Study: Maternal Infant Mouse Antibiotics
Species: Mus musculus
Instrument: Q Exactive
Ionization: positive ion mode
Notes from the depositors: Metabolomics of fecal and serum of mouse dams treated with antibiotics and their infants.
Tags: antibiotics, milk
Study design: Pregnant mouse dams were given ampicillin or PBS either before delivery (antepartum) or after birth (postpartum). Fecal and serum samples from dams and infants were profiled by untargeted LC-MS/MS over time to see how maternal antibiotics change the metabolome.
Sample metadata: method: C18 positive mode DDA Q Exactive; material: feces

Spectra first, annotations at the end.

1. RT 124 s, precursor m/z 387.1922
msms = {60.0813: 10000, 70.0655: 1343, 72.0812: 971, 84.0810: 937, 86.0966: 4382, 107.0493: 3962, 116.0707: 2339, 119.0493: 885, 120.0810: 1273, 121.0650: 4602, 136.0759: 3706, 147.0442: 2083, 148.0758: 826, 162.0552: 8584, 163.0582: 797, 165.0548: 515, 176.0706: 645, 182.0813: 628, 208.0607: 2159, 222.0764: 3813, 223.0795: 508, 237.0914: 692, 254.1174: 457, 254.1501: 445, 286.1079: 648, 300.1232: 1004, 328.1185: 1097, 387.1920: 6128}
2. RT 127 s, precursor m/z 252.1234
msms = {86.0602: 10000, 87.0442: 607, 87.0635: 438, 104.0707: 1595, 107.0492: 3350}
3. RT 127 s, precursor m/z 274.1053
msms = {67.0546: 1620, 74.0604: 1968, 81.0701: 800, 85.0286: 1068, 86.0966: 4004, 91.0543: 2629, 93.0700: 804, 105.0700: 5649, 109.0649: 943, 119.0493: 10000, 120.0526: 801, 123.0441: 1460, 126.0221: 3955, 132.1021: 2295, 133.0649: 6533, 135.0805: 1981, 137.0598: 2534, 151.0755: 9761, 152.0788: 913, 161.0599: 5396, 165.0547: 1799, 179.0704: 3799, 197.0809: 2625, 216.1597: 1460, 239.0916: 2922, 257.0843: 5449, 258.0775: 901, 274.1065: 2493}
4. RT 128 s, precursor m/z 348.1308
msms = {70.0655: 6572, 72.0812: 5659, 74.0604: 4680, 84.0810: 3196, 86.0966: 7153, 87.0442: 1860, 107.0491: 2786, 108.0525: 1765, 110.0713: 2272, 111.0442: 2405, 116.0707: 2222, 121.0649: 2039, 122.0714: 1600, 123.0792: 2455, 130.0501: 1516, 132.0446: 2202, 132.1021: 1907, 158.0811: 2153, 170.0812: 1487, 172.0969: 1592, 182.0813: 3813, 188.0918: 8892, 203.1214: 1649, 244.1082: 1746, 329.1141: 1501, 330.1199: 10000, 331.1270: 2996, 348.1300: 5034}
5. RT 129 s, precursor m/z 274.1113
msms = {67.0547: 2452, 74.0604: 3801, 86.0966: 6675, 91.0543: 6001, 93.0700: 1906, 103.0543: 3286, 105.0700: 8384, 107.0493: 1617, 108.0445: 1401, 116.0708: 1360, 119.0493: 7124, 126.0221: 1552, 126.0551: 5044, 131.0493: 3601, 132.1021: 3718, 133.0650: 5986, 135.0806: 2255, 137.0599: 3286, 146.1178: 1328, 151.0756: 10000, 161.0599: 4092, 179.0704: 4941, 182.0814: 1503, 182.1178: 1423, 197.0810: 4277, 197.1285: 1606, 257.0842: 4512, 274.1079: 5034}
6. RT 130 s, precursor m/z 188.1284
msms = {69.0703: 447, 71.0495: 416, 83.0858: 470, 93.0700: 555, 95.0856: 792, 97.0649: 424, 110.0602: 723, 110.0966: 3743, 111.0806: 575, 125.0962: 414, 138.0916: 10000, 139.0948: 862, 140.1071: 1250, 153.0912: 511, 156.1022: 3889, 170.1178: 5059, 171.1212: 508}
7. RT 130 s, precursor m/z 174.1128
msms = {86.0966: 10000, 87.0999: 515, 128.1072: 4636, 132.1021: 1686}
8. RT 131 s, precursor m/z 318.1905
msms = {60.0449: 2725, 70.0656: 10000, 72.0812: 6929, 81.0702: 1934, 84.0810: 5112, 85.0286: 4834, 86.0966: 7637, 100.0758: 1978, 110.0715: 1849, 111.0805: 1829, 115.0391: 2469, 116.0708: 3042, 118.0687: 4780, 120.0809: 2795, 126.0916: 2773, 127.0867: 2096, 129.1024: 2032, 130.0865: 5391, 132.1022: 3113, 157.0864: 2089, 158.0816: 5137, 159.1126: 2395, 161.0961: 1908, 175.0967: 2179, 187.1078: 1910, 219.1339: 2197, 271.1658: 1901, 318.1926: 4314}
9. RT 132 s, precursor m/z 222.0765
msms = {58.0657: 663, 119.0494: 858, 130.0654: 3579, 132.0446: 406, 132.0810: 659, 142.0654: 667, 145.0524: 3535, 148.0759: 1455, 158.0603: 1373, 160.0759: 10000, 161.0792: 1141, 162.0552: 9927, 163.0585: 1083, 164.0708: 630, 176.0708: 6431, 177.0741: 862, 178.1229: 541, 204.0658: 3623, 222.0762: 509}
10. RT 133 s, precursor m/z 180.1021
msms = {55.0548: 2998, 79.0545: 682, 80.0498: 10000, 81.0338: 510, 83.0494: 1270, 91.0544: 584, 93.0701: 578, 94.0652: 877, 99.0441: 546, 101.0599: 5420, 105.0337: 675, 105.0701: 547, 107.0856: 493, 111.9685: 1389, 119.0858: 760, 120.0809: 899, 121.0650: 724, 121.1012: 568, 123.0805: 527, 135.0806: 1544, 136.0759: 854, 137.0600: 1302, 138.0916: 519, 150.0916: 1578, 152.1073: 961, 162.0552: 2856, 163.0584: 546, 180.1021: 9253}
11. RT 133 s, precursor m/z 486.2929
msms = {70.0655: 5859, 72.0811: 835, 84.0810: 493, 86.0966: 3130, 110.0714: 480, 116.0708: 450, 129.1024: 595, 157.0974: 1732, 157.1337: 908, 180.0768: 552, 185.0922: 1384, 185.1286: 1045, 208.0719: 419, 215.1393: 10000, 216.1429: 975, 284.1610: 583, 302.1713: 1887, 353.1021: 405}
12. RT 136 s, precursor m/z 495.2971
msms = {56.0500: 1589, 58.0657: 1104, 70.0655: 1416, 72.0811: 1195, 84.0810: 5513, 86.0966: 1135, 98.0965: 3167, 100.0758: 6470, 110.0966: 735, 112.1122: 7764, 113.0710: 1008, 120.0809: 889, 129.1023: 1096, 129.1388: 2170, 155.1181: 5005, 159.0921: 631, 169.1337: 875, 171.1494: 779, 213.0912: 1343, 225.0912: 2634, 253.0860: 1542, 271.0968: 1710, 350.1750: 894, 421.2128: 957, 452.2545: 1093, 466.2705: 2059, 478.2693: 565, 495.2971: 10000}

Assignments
1 (387.1922): Ion C21H27N2O5+, likely [M]+ of C21H27N2O5; structure open.
Chance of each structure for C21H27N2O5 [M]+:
- C[N+](C)(C)C(Cc1ccc(O)cc1)C(=O)NC(Cc1ccc(O)cc1)C(=O)O (in silico), p=0.22
- other, p=0.78
Peaks:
- 60.0813 C3H10N+
- 70.0655 C4H8N+
- 72.0812 C4H10N+
- 84.0810 C5H10N+
- 86.0966 C5H12N+
- 107.0493 C7H7O+
- 116.0707 C5H10NO2+
- 119.0493 C8H7O+
- 120.0810 C8H10N+
- 121.0650 C8H9O+
- 136.0759 C8H10NO+
- 147.0442 C9H7O2+
- 148.0758 C9H10NO+
- 162.0552 C9H8NO2+
- 165.0548 C9H9O3+
- 176.0706 C10H10NO2+
- 182.0813 C9H12NO3+
- 208.0607 C10H10NO4+ loss of C11H17NO
- 222.0764 C11H12NO4+ loss of C10H15NO
- 237.0914 C16H13O2+ loss of C5H14N2O3
- 254.1174 C16H16NO2+ loss of C5H11NO3
- 286.1079 C16H16NO4+ loss of C5H11NO
- 300.1232 C17H18NO4+ loss of C4H9NO
- 328.1185 C18H18NO5+ loss of C3H9N
- 387.1920 precursor
2 (252.1234): Ion C13H18NO4+, likely [M+H]+ of C13H17NO4; structure open. Class: Carboxylic acids and derivatives.
Chance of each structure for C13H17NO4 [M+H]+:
- O=C(O)CCCNC(=O)CCc1ccc(O)cc1 (in silico), p=0.21
- other, p=0.79
Peaks:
- 86.0602 C4H8NO+ loss of C9H10O3
- 87.0442 C4H7O2+ loss of C9H11NO2
- 104.0707 C4H10NO2+ loss of C9H8O2
- 107.0492 C7H7O+ loss of C6H11NO3
3 (274.1053): Ion C13H17NNaO4+, likely [M+Na]+ of C13H17NO4; structure open. Class: Carboxylic acids and derivatives. Another ion of the same compound would help confirm this.
Peaks:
- 67.0546 C5H7+
- 74.0604 C3H8NO+
- 81.0701 C6H9+ loss of C7H8NNaO4
- 85.0286 C4H5O2+ loss of C9H12NNaO2
- 86.0966 C5H12N+ loss of C8H5NaO4
- 91.0543 C7H7+ loss of C6H10NNaO4
- 93.0700 C7H9+ loss of C6H8NNaO4
- 105.0700 C8H9+ loss of C5H8NNaO4
- 109.0649 C7H9O+ loss of C6H8NNaO3
- 119.0493 C8H7O+ loss of C5H10NNaO3
- 123.0441 C7H7O2+ loss of C6H10NNaO2
- 132.1021 C6H14NO2+ loss of C7H3NaO2
- 133.0649 C9H9O+ loss of C4H8NNaO3
- 135.0805 C9H11O+ loss of C4H6NNaO3
- 137.0598 C8H9O2+ loss of C5H8NNaO2
- 151.0755 C9H11O2+ loss of C4H6NNaO2
- 161.0599 C10H9O2+ loss of C3H8NNaO2
- 165.0547 C9H9O3+ loss of C4H8NNaO
- 179.0704 C10H11O3+ loss of C3H6NNaO
- 197.0809 C10H13O4+ loss of C3H4NNa
- 274.1065 precursor
4 (348.1308): Ion formula probably C15H18N5O5+. Another ion of the same compound would help confirm this.
Peaks:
- 70.0655 C4H8N+
- 72.0812 C4H10N+
- 74.0604 C3H8NO+
- 84.0810 C5H10N+
- 86.0966 C5H12N+
- 87.0442 C4H7O2+
- 107.0491 C7H7O+
- 110.0713 C5H8N3+
- 111.0442 C6H7O2+
- 116.0707 C5H10NO2+
- 121.0649 C8H9O+
- 122.0714 C6H8N3+
- 123.0792 C6H9N3+•
- 130.0501 C5H8NO3+
- 132.0446 C8H6NO+
- 158.0811 C7H12NO3+ loss of C8H6N4O2
- 170.0812 C8H12NO3+ loss of C7H6N4O2
- 172.0969 C8H14NO3+ loss of C7H4N4O2
- 182.0813 C9H12NO3+ loss of C6H6N4O2
- 188.0918 C8H14NO4+ loss of C7H4N4O
- 244.1082 C13H14N3O2+ loss of C2H4N2O3
- 330.1199 C15H16N5O4+ loss of H2O
- 331.1270 C15H17N5O4+•
- 348.1300 precursor
5 (274.1113): Unknown.
6 (188.1284): Ion C9H18NO3+, likely [M+H]+ of C9H17NO3; structure open.
Peaks:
- 69.0703 C5H9+ loss of C4H9NO3
- 71.0495 C4H7O+ loss of C5H11NO2
- 83.0858 C6H11+ loss of C3H7NO3
- 93.0700 C7H9+ loss of C2H9NO3
- 95.0856 C7H11+ loss of C2H7NO3
- 97.0649 C6H9O+ loss of C3H9NO2
- 110.0602 C6H8NO+ loss of C3H10O2
- 110.0966 C7H12N+ loss of C2H6O3
- 111.0806 C7H11O+ loss of C2H7NO2
- 125.0962 C8H13O+ loss of CH5NO2
- 138.0916 C8H12NO+ loss of CH6O2
- 140.1071 C8H14NO+ loss of CH4O2
- 153.0912 C9H13O2+ loss of H2O + NH3
- 156.1022 C8H14NO2+ loss of CH4O
- 170.1178 C9H16NO2+ loss of H2O
7 (174.1128): Neutral formula C8H15NO3 ([M+H]+); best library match N-acetyl-l-leucine, SMILES CC(=O)NC(CC(C)C)C(=O)O. The isomer N-Acetyl-D-allo-isoleucine (CCC(C)C(NC(C)=O)C(=O)O) fits about as well. Compound class: Organic acids and derivatives > Carboxylic acids and derivatives.
Peaks:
- 86.0966 C5H12N+ loss of C3H4O3
- 128.1072 C7H14NO+ loss of CH2O2
- 132.1021 C6H14NO2+ loss of C2H2O
8 (318.1905): Level 3: CAR 8:1;O2 | C15H27NO6 | [M+H]+. Only the carbons, unsaturation and extra oxygens of the chain are known.
Peaks:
- 60.0449 C2H6NO+
- 70.0656 C4H8N+
- 72.0812 C4H10N+
- 81.0702 C6H9+
- 84.0810 C5H10N+
- 85.0286 C4H5O2+
- 86.0966 C5H12N+
- 100.0758 C5H10NO+
- 111.0805 C7H11O+
- 115.0391 C5H7O3+
- 116.0708 C5H10NO2+
- 120.0809 C8H10N+ loss of C7H18O6
- 126.0916 C7H12NO+ loss of C8H16O5
- 130.0865 C6H12NO2+ loss of C9H16O4
- 132.1022 C6H14NO2+ loss of C9H14O4
- 157.0864 C8H13O3+ loss of C7H15NO3
- 158.0816 C7H12NO3+ loss of C8H16O3
- 161.0961 C11H13O+ loss of C4H15NO5
- 175.0967 C8H15O4+ loss of C7H13NO2
- 318.1926 precursor
9 (222.0765): Ion C11H12NO4+, likely [M+H]+ of C11H11NO4; structure open.
Peaks:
- 58.0657 C3H8N+ loss of C8H4O4
- 119.0494 C8H7O+ loss of C3H5NO3
- 130.0654 C9H8N+ loss of C2H4O4
- 132.0446 C8H6NO+ loss of C3H6O3
- 132.0810 C9H10N+ loss of C2H2O4
- 142.0654 C10H8N+ loss of CH4O4
- 145.0524 C9H7NO+•
- 148.0759 C9H10NO+ loss of C2H2O3
- 158.0603 C10H8NO+ loss of CH2O2 + H2O
- 160.0759 C10H10NO+ loss of CH2O3
- 162.0552 C9H8NO2+ loss of C2H4O2
- 164.0708 C9H10NO2+ loss of C2H2O2
- 176.0708 C10H10NO2+ loss of CH2O2
- 204.0658 C11H10NO3+ loss of H2O
- 222.0762 precursor
10 (180.1021): The ion is C10H14NO2+.
Chance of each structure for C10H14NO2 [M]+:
- carboxybutylpyridinium, O=C(O)CCCC[n+]1ccccc1, p=0.16
- other, p=0.84
Peaks:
- 55.0548 C4H7+ loss of C6H7NO2
- 79.0545 C6H7+ loss of C4H7NO2
- 80.0498 C5H6N+ loss of C5H8O2
- 81.0338 C5H5O+ loss of C5H9NO
- 83.0494 C5H7O+ loss of C5H7NO
- 91.0544 C7H7+ loss of C3H7NO2
- 93.0701 C7H9+ loss of C3H5NO2
- 94.0652 C6H8N+ loss of C4H6O2
- 99.0441 C5H7O2+ loss of C5H7N
- 101.0599 C5H9O2+ loss of C5H5N
- 105.0337 C7H5O+ loss of C3H9NO
- 105.0701 C8H9+ loss of C2H5NO2
- 107.0856 C8H11+ loss of C2H3NO2
- 119.0858 C9H11+ loss of CH3NO2
- 120.0809 C8H10N+ loss of C2H4O2
- 121.0650 C8H9O+ loss of C2H5NO
- 123.0805 C8H11O+ loss of C2H3NO
- 135.0806 C9H11O+ loss of CH3NO
- 136.0759 C8H10NO+ loss of C2H4O
- 137.0600 C8H9O2+ loss of C2H5N
- 138.0916 C8H12NO+ loss of C2H2O
- 150.0916 C9H12NO+ loss of CH2O
- 152.1073 C9H14NO+ loss of CO
- 180.1021 precursor
11 (486.2929): Ion C22H40N5O7+, likely [M+H]+ of C22H39N5O7; structure open. Class: Polypeptides.
Chance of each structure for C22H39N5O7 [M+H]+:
- CC(C)CC(NC(=O)C(C)N)C(=O)NC(CO)C(=O)N1CCCC1C(=O)NC(C(=O)O)C(C)C (in silico), p=0.06
- CC(C)CC(N)C(=O)NC(C)C(=O)NC(CO)C(=O)N1CCCC1C(=O)NC(C(=O)O)C(C)C (in silico), p=0.06
- other, p=0.88
Peaks:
- 70.0655 C4H8N+
- 72.0811 C4H10N+
- 84.0810 C5H10N+
- 86.0966 C5H12N+
- 110.0714 C5H8N3+
- 116.0708 C5H10NO2+
- 129.1024 C6H13N2O+
- 157.0974 C7H13N2O2+
- 157.1337 C8H17N2O+
- 180.0768 C8H10N3O2+
- 185.0922 C8H13N2O3+
- 185.1286 C9H17N2O2+
- 208.0719 C9H10N3O3+
- 215.1393 C10H19N2O3+
- 284.1610 C13H22N3O4+
- 302.1713 C13H24N3O5+ loss of C9H16N2O2
12 (495.2971): Ion C28H39N4O4+, likely [M+H]+ of C28H38N4O4; structure open. Class: Macrolactams.
Chance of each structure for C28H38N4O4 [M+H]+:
- O=C1CC2NCCCNCCCCN(CCCN1)C(=O)CCc1ccc(O)c(c1)Oc1ccc2cc1 (in silico), p=0.17
- O=C1CC2NCCCNCCCCN(CCCN1)C(=O)C(Cc1ccc(O)cc1)c1cc2ccc1O (in silico), p=0.03
- other, p=0.80
Peaks:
- 56.0500 C3H6N+
- 58.0657 C3H8N+
- 70.0655 C4H8N+
- 72.0811 C4H10N+
- 84.0810 C5H10N+
- 86.0966 C5H12N+
- 98.0965 C6H12N+
- 100.0758 C5H10NO+
- 110.0966 C7H12N+
- 112.1122 C7H14N+
- 113.0710 C5H9N2O+
- 120.0809 C8H10N+
- 129.1023 C6H13N2O+
- 129.1388 C7H17N2+
- 155.1181 C8H15N2O+
- 159.0921 C10H11N2+
- 169.1337 C9H17N2O+
- 171.1494 C9H19N2O+
- 213.0912 C14H13O2+
- 225.0912 C15H13O2+
- 253.0860 C16H13O3+
- 271.0968 C16H15O4+
- 350.1750 C22H24NO3+ loss of C6H15N3O
- 421.2128 C25H29N2O4+ loss of C3H10N2
- 452.2545 C26H34N3O4+ loss of C2H5N
- 466.2705 C27H36N3O4+ loss of CH3N
- 478.2693 C28H36N3O4+ loss of NH3
- 495.2971 precursor
